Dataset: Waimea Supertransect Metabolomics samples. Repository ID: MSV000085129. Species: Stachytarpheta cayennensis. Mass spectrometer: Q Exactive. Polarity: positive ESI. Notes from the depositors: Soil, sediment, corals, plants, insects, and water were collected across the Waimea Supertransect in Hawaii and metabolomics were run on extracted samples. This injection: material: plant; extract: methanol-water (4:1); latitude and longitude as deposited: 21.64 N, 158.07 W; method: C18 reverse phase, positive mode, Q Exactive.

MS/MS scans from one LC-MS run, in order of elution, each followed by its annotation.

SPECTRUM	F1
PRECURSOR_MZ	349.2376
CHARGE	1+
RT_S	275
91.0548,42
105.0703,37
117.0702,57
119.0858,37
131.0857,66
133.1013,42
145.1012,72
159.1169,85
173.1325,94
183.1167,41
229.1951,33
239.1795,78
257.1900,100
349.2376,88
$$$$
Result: Main product ions: 257.1900 C18H25O+, 239.1795 C18H23+, 173.1325 C13H17+, 159.1169 C12H15+. Ion formula C21H33O4+; adduct and structure open.

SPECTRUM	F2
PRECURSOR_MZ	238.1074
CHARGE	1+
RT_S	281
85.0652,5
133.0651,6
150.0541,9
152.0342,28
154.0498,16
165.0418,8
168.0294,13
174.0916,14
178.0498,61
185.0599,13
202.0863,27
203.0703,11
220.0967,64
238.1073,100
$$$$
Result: Peaks explained: 220.0967 C12H14NO3+, 178.0498 C9H8NO3+, 152.0342 C7H6NO3+. Ion formula C12H16NO4+; adduct and structure open.

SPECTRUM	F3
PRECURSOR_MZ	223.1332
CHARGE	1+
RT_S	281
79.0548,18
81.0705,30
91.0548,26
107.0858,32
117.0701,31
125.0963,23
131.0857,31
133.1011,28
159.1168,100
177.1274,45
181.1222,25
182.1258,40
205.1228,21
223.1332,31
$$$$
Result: Peaks explained: 177.1274 C12H17O+, 159.1168 C12H15+, 131.0857 C10H11+, 117.0701 C9H9+, 107.0858 C8H11+, 81.0705 C6H9+. Ion formula C13H19O3+; adduct and structure open.

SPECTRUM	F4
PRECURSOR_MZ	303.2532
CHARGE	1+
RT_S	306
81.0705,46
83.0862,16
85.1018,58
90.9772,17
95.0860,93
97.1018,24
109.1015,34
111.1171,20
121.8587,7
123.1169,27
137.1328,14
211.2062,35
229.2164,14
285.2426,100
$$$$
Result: Neutral losses: H2O (water) to 285.2426. Level 3: C17H34O4 | [M+H]+ | MG 14:0 or isomer. The spectrum gives chain length, not branching or attachment site. (monoacylglycerol)

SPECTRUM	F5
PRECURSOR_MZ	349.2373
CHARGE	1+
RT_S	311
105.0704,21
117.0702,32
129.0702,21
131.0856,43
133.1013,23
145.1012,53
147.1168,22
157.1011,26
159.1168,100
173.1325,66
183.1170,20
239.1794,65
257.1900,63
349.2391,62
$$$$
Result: Fragment formulas: 257.1900 C18H25O+, 239.1794 C18H23+, 173.1325 C13H17+, 159.1168 C12H15+. Ion formula C21H33O4+; adduct and structure open.

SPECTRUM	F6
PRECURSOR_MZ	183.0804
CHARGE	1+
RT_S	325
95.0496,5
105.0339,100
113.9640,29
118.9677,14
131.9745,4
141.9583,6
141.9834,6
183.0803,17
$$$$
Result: Peaks explained: 105.0339 C7H5O+, 95.0496 C6H7O+. Best structure, with high confidence: Benzophenone, O=C(c1ccccc1)c1ccccc1 (C13H10O, [M+H]+). Class: Benzene and substituted derivatives.
Structure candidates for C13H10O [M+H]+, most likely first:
Benzophenone, O=C(c1ccccc1)c1ccccc1 (0.92)
other (0.08)

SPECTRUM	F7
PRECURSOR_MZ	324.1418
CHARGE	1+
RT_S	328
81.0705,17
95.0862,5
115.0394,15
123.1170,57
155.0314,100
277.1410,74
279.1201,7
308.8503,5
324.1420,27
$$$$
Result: Fragment formulas: 155.0314 C5H8NaO4+, 123.1170 C9H15+, 115.0394 C5H7O3+, 81.0705 C6H9+. C14H23NNaO6+; most likely C14H23NO6 as [M+Na]+. No structure assigned.

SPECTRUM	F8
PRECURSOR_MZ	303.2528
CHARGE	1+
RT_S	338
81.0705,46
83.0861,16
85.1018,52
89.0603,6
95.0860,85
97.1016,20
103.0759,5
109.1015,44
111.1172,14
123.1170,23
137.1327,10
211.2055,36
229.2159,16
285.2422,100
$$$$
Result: Losses: H2O (water) to 285.2422. C17H34O4, [M+H]+: MG 14:0 or an isomer (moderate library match). Branching and the place of the chain on the backbone are not determined.

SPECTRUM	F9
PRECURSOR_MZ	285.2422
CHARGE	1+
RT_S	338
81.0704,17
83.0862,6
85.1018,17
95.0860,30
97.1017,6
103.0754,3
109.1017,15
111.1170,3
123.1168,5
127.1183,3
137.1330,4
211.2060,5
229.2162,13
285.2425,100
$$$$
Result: Main product ions: 95.0860 C7H11+, 81.0704 C6H9+. Ion formula C17H33O3+; adduct and structure open. Possibly an in-source product of F8.

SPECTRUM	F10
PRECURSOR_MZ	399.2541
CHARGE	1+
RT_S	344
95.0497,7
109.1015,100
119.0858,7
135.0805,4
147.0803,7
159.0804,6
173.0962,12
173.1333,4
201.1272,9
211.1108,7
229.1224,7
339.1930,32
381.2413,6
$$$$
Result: Main product ions: 229.1224 C15H17O2+, 201.1272 C14H17O+, 173.0962 C12H13O+, 147.0803 C10H11O+, 119.0858 C9H11+, 109.1015 C8H13+. C25H35O4+; most likely C25H34O4 as [M+H]+. No structure assigned. Class: Prenol lipids.
Structure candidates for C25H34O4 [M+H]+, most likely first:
Apo-12a(2)-fucoxanthinal, CC(C=O)=CC=CC=C(C)C=CC=C(C)C(=O)CC12OC1(C)CC(O)CC2(C)C (0.30)
CC(C=O)=CC=CC=C(C)C=CC=C(C)C(O)=CC(=O)C1(C)CC(O)CC1(C)C (0.17)
other (0.53)

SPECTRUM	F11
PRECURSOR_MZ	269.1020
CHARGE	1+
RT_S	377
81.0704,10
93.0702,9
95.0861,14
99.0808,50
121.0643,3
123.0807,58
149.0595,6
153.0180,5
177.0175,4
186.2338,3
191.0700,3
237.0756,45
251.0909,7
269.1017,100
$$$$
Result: Peaks explained: 237.0756 C12H13O5+, 123.0807 C8H11O+, 99.0808 C6H11O+, 95.0861 C7H11+. Ion formula C13H17O6+; adduct and structure open.

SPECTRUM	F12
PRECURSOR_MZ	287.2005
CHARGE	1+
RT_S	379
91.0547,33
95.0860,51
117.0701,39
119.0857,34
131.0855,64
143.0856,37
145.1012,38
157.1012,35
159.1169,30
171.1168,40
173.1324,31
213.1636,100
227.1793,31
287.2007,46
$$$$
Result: Fragment formulas: 213.1636 C16H21+, 171.1168 C13H15+, 145.1012 C11H13+, 131.0855 C10H11+, 117.0701 C9H9+, 95.0860 C7H11+. Ion formula C19H27O2+; adduct and structure open.
